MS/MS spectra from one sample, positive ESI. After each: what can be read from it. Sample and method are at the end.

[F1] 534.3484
177.1121:8.2 [C8H17O4+]
175.0977:2.2
147.1015:30.4 [C7H15O3+]
133.0861:54.1 [C6H13O3+]
127.0866:8.8
117.0910:3.8
103.0754:95.7 [C5H11O2+]
89.0598:100.0 [C4H9O2+]
87.0439:7.9 [C4H7O2+]
73.0650:6.8 [C4H9O+]
70.0655:21.6
59.0496:94.4 [C3H7O+]
ID: Composition C23H52NO12+; not identified further. Class: Organooxygen compounds. (p = 0.99). RT 3.2 min.

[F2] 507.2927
324.1740:4.3
323.1716:77.9 [C15H23N4O4+ loss of C9H16N2O2]
305.1606:19.4 [C15H21N4O3+]
299.9186:3.6
295.1760:13.7 [C14H23N4O3+]
226.1191:34.4 [C10H16N3O3+]
212.1399:16.9 [C10H18N3O2+]
195.1134:7.1 [C10H15N2O2+]
185.1285:3.9
169.0972:4.7 [C8H13N2O2+]
167.1190:5.4 [C9H15N2O+]
157.1337:5.7 [C8H17N2O+]
147.0903:3.4
126.0550:5.8 [C6H8NO2+]
115.0868:7.0 [C5H11N2O+]
101.0709:61.0 [C4H9N2O+]
98.0601:8.5 [C5H8NO+]
86.0965:18.2 [C5H12N+]
84.0445:30.1 [C4H6NO+]
71.0689:3.1
70.0654:100.0 [C4H8N+]
52.9624:2.7
ID: Likely formula C24H38N6O6 ([M+H]+, ion C24H39N6O6+). Class: Carboxylic acids and derivatives. (p = 1.00). RT 3.2 min.

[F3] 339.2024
311.2081:7.8 [C15H27N4O3+ loss of CO]
294.1813:2.5
268.1655:16.7 [C13H22N3O3+ loss of C3H5NO]
250.1550:18.9 [C13H20N3O2+ loss of C3H7NO2]
240.1701:12.1 [C12H22N3O2+ loss of C4H5NO2]
226.1190:10.9 [C10H16N3O3+ loss of C6H11NO]
222.1606:7.2 [C12H20N3O+ loss of C4H7NO3]
211.1440:2.3
183.1491:24.6 [C10H19N2O+ loss of C6H8N2O3]
181.0971:5.8 [C9H13N2O2+ loss of C7H14N2O2]
155.0816:100.0 [C7H11N2O2+ loss of C9H16N2O2]
153.1024:8.8 [C8H13N2O+ loss of C8H14N2O3]
127.0866:69.4 [C6H11N2O+]
89.0597:2.1
86.0966:31.0 [C5H12N+]
70.0654:87.9 [C4H8N+]
59.0496:2.1
ID: Likely formula C16H26N4O4 ([M+H]+, ion C16H27N4O4+). Class: Carboxylic acids and derivatives. (p = 0.91). RT 3.3 min.

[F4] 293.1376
293.1382:16.7 [C16H21O5+ (precursor)]
275.1273:18.1 [C16H19O4+ loss of H2O]
233.0813:2.1
222.0842:4.6
221.1020:4.0
221.0810:100.0 [C12H13O4+ loss of C4H8O]
203.0700:9.5 [C12H11O3+ loss of C4H10O2]
187.0746:2.6
142.8214:2.1
95.0492:2.2
ID: C16H21O5+ fits the precursor and fragments; [M+H]+ of C16H20O5. Structure not assigned. RT 3.8 min.

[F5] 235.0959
235.0967:23.6 [C13H15O4+ (precursor)]
217.1955:48.0
203.0701:10.6 [C12H11O3+ loss of CH4O]
161.0603:10.9 [C10H9O2+ loss of C3H6O2]
147.1169:20.3 [C11H15+ loss of C2O4]
141.0547:32.4 [C7H9O3+ loss of C6H6O]
135.1165:9.6 [C10H15+ loss of C3O4]
133.1012:20.5 [C10H13+ loss of C3H2O4]
133.0647:8.5 [C9H9O+ loss of C4H6O3]
121.1014:9.8 [C9H13+ loss of C4H2O4]
119.0855:21.1 [C9H11+ loss of C4H4O4]
119.0702:19.9 [C5H11O3+ loss of C8H4O]
109.1011:18.7
109.0283:19.9 [C6H5O2+ loss of C7H10O2]
107.0855:19.1 [C8H11+ loss of C5H4O4]
105.0696:8.9 [C8H9+ loss of C5H6O4]
99.0442:43.1 [C5H7O2+ loss of C8H8O2]
97.0286:19.2 [C5H5O2+ loss of C8H10O2]
95.0855:30.6 [C7H11+ loss of C6H4O4]
93.0700:9.1 [C7H9+ loss of C6H6O4]
87.0442:81.7 [C4H7O2+ loss of C9H8O2]
85.0285:27.1 [C4H5O2+ loss of C9H10O2]
81.0699:21.9 [C6H9+ loss of C7H6O4]
81.0337:30.7 [C5H5O+ loss of C8H10O3]
71.0495:11.8 [C4H7O+ loss of C9H8O3]
69.0339:8.3 [C4H5O+ loss of C9H10O3]
67.0546:9.7 [C5H7+ loss of C8H8O4]
59.0496:100.0 [C3H7O+ loss of C10H8O3]
ID: Composition C13H15O4+; not identified further. (p = 0.95). RT 5.0 min.
Chance of each structure: 10-phenyl-3,6,9,11-tetraoxatricyclo[5.4.0.02,4]undecane, c1ccc(C2OCC3OCC4OC4C3O2)cc1 as [M+H]+: 8% | 2-(methoxymethyl)-6-phenoxyoxane-3,4,5-triol, COCC1OC(Oc2ccccc2)C(O)C(O)C1O as [M+H-2H2O]+: 5% | 6-(hydroxymethyl)-5-methoxy-2-phenoxyoxane-3,4-diol, COC1C(CO)OC(Oc2ccccc2)C(O)C1O as [M+H-2H2O]+: 5% | none of these: 82%

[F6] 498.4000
463.3630:25.0 [C25H51O7+ loss of H2O + NH3]
286.7653:6.5
283.1749:29.3 [C12H27O7+]
247.8765:6.3
177.1125:9.5 [C8H17O4+]
148.0497:6.6
133.0861:75.3 [C6H13O3+]
111.1171:13.0 [C8H15+]
97.1014:11.2 [C7H13+]
89.0598:100.0 [C4H9O2+]
85.1014:8.7 [C6H13+]
83.0859:9.6 [C6H11+]
81.0700:11.0 [C6H9+]
71.0862:6.6 [C5H11+]
69.0703:27.2 [C5H9+]
ID: Likely formula C25H52O8 ([M+NH4]+, ion C25H56NO8+). (p = 0.98). RT 5.2 min.
Chance of each structure for C25H52O8 [M+NH4]+: CCCCCCCCCCCC(O)COCCOCCOCCOCCOCCOCCO (in silico): 8% | CCCCCCCCCCC(O)CCOCCOCCOCCOCCOCCOCCO (in silico): 5% | none of these: 87%

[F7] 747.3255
467.6625:3.4
398.2293:3.0
296.8781:2.9
191.0912:5.1 [C8H15O5+]
173.0800:5.2
159.0661:7.0
156.0735:3.7
155.0704:100.0 [C8H11O3+]
146.9877:2.7
141.0544:20.7 [C7H9O3+]
127.0754:5.7 [C7H11O2+]
125.0599:12.8 [C7H9O2+]
111.9950:3.4
111.0441:3.8
109.0284:3.1
99.0441:26.1 [C5H7O2+]
95.0492:16.9 [C6H7O+]
85.0285:4.9 [C4H5O2+]
81.0338:6.2
75.0443:6.0 [C3H7O2+]
71.0495:3.6
ID: Formula only (level 4): C37H43FN8O8, [M+H]+. RT 5.6 min.

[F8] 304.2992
304.2992:100.0 [C21H38N+ (precursor)]
301.0160:6.4
212.2378:14.1 [C14H30N+ loss of C7H8]
192.0628:6.5
117.0451:5.6
103.0755:8.5
94.0496:6.6
91.0544:53.2 [C7H7+]
74.8933:6.0
71.0858:7.9 [C5H11+]
61.9980:5.1
59.0497:16.1
58.0656:10.5 [C3H8N+]
58.0103:5.2
56.9967:5.0
50.9663:6.3
ID: Composition C21H38N+; not identified further. Class: Benzene and substituted derivatives. (p = 0.99). RT 6.3 min.

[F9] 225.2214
207.2098:7.6
160.9873:5.4
123.1170:10.1 [C9H15+ loss of C6H14O]
109.1011:18.2 [C8H13+ loss of C7H16O]
99.0806:53.5 [C6H11O+ loss of C9H18]
97.1010:5.8 [C7H13+ loss of C8H16O]
95.0857:27.9 [C7H11+ loss of C8H18O]
91.0543:19.1
87.0807:4.8 [C5H11O+ loss of C10H18]
85.0650:16.6 [C5H9O+ loss of C10H20]
84.9771:3.9
83.0859:6.8 [C6H11+ loss of C9H18O]
81.0702:19.3 [C6H9+ loss of C9H20O]
71.0858:100.0 [C5H11+ loss of C10H18O]
69.0703:22.4 [C5H9+ loss of C10H20O]
67.0545:10.0 [C5H7+ loss of C10H22O]
57.0704:24.1 [C4H9+ loss of C11H20O]
ID: Composition C15H29O+; not identified further. (p = 1.00). RT 6.4 min.

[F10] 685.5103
177.1120:9.2 [C8H17O4+]
145.1370:6.6
133.0861:32.2 [C6H13O3+]
109.0275:5.2 [C6H5O2+]
93.0844:5.2
89.0598:100.0 [C4H9O2+]
85.1014:26.3 [C6H13+]
71.0859:36.1 [C5H11+]
57.0705:31.7 [C4H9+]
ID: Composition C35H73O12+; not identified further. Class: Organooxygen compounds. (p = 0.99). RT 7.1 min.

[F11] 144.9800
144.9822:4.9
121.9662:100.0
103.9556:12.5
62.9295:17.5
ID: Unassigned. RT 8.1 min.

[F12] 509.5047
310.3105:7.8 [C20H40NO+ loss of C12H25NO]
299.3056:14.3 [C18H39N2O+]
282.2792:94.0 [C18H36NO+]
281.2950:27.0 [C18H37N2+]
271.2735:10.1 [C16H35N2O+]
254.2476:100.0 [C16H32NO+]
253.2642:17.2 [C16H33N2+]
131.0706:7.3
121.9696:5.9
53.9729:5.0
ID: Likely formula C32H64N2O2 ([M+H]+, ion C32H65N2O2+). Class: Fatty Acyls. (p = 0.92). RT 10.5 min.
Chance of each structure for C32H64N2O2 [M+H]+: N-[2-(tetradecanoylamino)ethyl]hexadecanamide, CCCCCCCCCCCCCCCC(=O)NCCNC(=O)CCCCCCCCCCCCC: 50% | none of these: 50%

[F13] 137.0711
137.0709:100.0 [C7H9N2O+ (precursor)]
123.0683:5.3
122.0839:4.0
121.0637:3.5
120.0443:3.3 [C7H6NO+ loss of NH3]
119.0606:6.4 [C7H7N2+ loss of H2O]
118.0654:5.6
114.0550:4.2
111.0552:2.6 [C5H7N2O+ loss of C2H2]
110.0966:12.6
110.0713:24.8
110.0600:13.7 [C6H8NO+ loss of HCN]
109.0762:25.6 [C6H9N2+ loss of CO]
108.0684:2.3
108.0557:3.7
97.0642:11.4 [C6H9O+ loss of CN2]
96.0808:6.2
96.0557:18.4
96.0446:10.4 [C5H6NO+ loss of C2H3N]
95.0605:11.6 [C5H7N2+ loss of C2H2O]
94.0653:6.8 [C6H8N+ loss of HNCO]
93.0448:2.5 [C5H5N2+ loss of C2H4O]
84.0445:2.6 [C4H6NO+ loss of C3H3N]
82.0656:3.8 [C5H8N+ loss of C2HNO]
69.0452:8.0 [C3H5N2+ loss of C4H4O]
68.0499:13.0 [C4H6N+ loss of C3H3NO]
56.0499:2.8 [C3H6N+ loss of C4H3NO]
54.0343:5.9 [C3H4N+ loss of C4H5NO]
ID: Composition C7H9N2O+; not identified further. (p = 0.99). RT 11.7 min.

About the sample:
Organism: Homo sapiens
Instrument: Q Exactive
Preparation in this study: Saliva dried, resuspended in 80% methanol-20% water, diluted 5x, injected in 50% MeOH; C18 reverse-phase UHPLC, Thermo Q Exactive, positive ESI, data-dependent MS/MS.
Sample metadata: time: 16:00 h; extract: 80% methanol; material: saliva
Project: SEED - Saliva Dataset
Repository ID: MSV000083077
